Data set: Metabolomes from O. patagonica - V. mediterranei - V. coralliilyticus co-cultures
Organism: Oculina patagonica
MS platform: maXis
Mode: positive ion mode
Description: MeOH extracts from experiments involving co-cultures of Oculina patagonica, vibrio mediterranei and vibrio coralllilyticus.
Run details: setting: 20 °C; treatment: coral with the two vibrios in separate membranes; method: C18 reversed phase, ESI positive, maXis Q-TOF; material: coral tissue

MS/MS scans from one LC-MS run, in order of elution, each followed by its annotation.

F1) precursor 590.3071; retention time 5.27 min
	Peak: 98.9846 / 142 "H4O4P+"
	Peak: 145.0979 / 67
	Peak: 147.1124 / 90
	Peak: 167.1454 / 52
	Peak: 173.0219 / 252 "C3H10O6P+"
	Peak: 177.1611 / 50
	Peak: 179.1439 / 166 "C12H19O+"
	Peak: 205.1602 / 122 "C14H21O+"
	Peak: 263.2030 / 72 "C17H27O2+"
	Peak: 289.2192 / 63
	Peak: 303.2735 / 115
	Peak: 331.2643 / 999 "C22H35O2+"
	Peak: 332.2661 / 136
	Peak: 349.2744 / 106 "C22H37O3+"
	Peak: 387.2917 / 100 "C25H39O3+"
	Peak: 405.3028 / 648 "C25H41O4+"
	Peak: 406.3115 / 182 "C21H45NO4P+"
	Peak: 423.3155 / 127
	Peak: 485.2669 / 292 "C25H42O7P+"
	Peak: 503.2689 / 323
	Peak: 504.2766 / 63
	Peak: 590.2997 / 83
Assignment: Likely formula C28H48NO10P ([M+H]+, ion C28H49NO10P+). Likely class: Glycerophospholipids.
Candidates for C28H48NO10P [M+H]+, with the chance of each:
  CCCCCc1oc(C=CCCCCCCCCC(=O)OCC(O)COP(=O)(O)OCC(N)C(=O)O)c(C)c1C (in silico) (18%)
  none of these (82%)

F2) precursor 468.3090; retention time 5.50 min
	Peak: 104.1020 / 103
	Peak: 109.1039 / 134
	Peak: 120.0806 / 125 "C8H10N+"
	Peak: 124.9991 / 95 "C2H6O4P+"
	Peak: 147.1107 / 128
	Peak: 184.0381 / 98
	Peak: 184.0743 / 999
	Peak: 185.0765 / 130
	Peak: 197.0485 / 79
	Peak: 208.0566 / 91
	Peak: 218.0851 / 111
	Peak: 250.8001 / 105
	Peak: 263.0910 / 107
	Peak: 285.2408 / 195 "C17H33O3+"
	Peak: 286.2521 / 110 "C20H32N+"
	Peak: 309.1622 / 102
	Peak: 344.8066 / 118
	Peak: 348.9492 / 84
	Peak: 371.2634 / 79
	Peak: 422.9438 / 115
	Peak: 439.0133 / 86
	Peak: 443.1698 / 101
Assignment: Composition C22H47NO7P+; not identified further. Likely class: Glycerophospholipids.

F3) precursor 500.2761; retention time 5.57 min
	Peak: 95.0880 / 173
	Peak: 98.9831 / 278 "H4O4P+"
	Peak: 105.0743 / 358
	Peak: 117.0700 / 384 "C9H9+"
	Peak: 119.0857 / 640 "C9H11+"
	Peak: 121.0985 / 197
	Peak: 123.0812 / 230 "C8H11O+"
	Peak: 129.0595 / 352
	Peak: 131.0862 / 428 "C10H11+"
	Peak: 142.0276 / 329
	Peak: 143.0852 / 172 "C11H11+"
	Peak: 145.1024 / 358 "C11H13+"
	Peak: 155.0886 / 169
	Peak: 157.1028 / 240
	Peak: 159.1157 / 232 "C12H15+"
	Peak: 173.0245 / 164
	Peak: 185.1315 / 349 "C14H17+"
	Peak: 187.1474 / 242 "C14H19+"
	Peak: 198.0530 / 224 "C5H13NO5P+"
	Peak: 328.2612 / 580
	Peak: 359.2577 / 999 "C23H35O3+"
	Peak: 360.2656 / 560 "C19H39NO3P+"
Assignment: Level 3: LPE 20:5 | C25H42NO7P | [M+H]+. The chain is known only by its carbons and double bonds.

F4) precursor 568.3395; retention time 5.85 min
	Peak: 104.1077 / 257 "C5H14NO+"
	Peak: 125.0005 / 71 "C2H6O4P+"
	Peak: 184.0748 / 999
	Peak: 185.0796 / 86
	Peak: 507.2481 / 119
	Peak: 550.3279 / 46 "C30H49NO6P+ (H2O lost)"
	Peak: 568.3328 / 125
Assignment: lysophosphatidylcholine; LPC 22:6; C30H50NO7P; [M+H]+.

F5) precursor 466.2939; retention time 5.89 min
	Peak: 97.0626 / 112
	Peak: 98.9887 / 60
	Peak: 104.1078 / 565 "C5H14NO+"
	Peak: 125.0030 / 103
	Peak: 137.1298 / 54
	Peak: 139.1169 / 66
	Peak: 142.0212 / 57
	Peak: 149.1343 / 80
	Peak: 154.9928 / 54
	Peak: 163.1760 / 54
	Peak: 171.1788 / 57
	Peak: 184.0746 / 749
	Peak: 185.0715 / 59
	Peak: 207.2066 / 54
	Peak: 233.2222 / 150
	Peak: 234.2325 / 61
	Peak: 251.2348 / 202
	Peak: 294.2780 / 276 "C19H36NO+"
	Peak: 325.2752 / 999 "C20H37O3+"
	Peak: 326.2781 / 211
	Peak: 327.2791 / 56
	Peak: 372.1423 / 70
Assignment: Composition C22H45NO7P+; not identified further. Likely class: Glycerophospholipids.

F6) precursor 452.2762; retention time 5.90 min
	Peak: 237.2194 / 102
	Peak: 280.2640 / 308 "C18H34NO+"
	Peak: 281.2698 / 60
	Peak: 311.2587 / 999 "C19H35O3+"
	Peak: 312.2645 / 124
Assignment: Fragments are those of a lysophosphatidylethanolamine. Mass fits LPE 16:1, C21H42NO7P, as [M+H]+.

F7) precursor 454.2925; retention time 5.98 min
	Peak: 97.1002 / 50 "C7H13+"
	Peak: 105.0703 / 48 "C8H9+"
	Peak: 114.0578 / 74
	Peak: 123.1189 / 67
	Peak: 143.0818 / 41
	Peak: 151.1551 / 46
	Peak: 155.0120 / 92
	Peak: 201.1649 / 41 "C15H21+"
	Peak: 282.2789 / 112 "C18H36NO+"
	Peak: 313.2744 / 999 "C19H37O3+"
	Peak: 314.2765 / 111
	Peak: 316.9964 / 64
	Peak: 327.9683 / 54
	Peak: 331.2147 / 47
	Peak: 359.2468 / 53
	Peak: 394.2204 / 41
	Peak: 438.2685 / 53
Assignment: Lipid: LPE 16:0 (C21H44NO7P, [M+H]+). The spectrum gives chain length, not branching or attachment site.

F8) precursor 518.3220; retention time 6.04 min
	Peak: 104.1065 / 306 "C5H14NO+"
	Peak: 125.0001 / 65
	Peak: 146.9819 / 336 "C2H5NaO4P+"
	Peak: 180.9570 / 56
	Peak: 184.0738 / 189
	Peak: 313.2733 / 410 "C19H37O3+"
	Peak: 314.2744 / 76
	Peak: 415.2219 / 42 "C19H37NaO6P+"
	Peak: 459.2474 / 999 "C21H41NaO7P+ (C3H9N lost)"
	Peak: 460.2518 / 297
	Peak: 478.3293 / 73
	Peak: 479.3336 / 42
	Peak: 515.3705 / 60
	Peak: 518.3222 / 45 "precursor"
Assignment: Lipid LPC 16:0 (C24H50NO7P, [M+Na]+); chains and positions are not fixed.
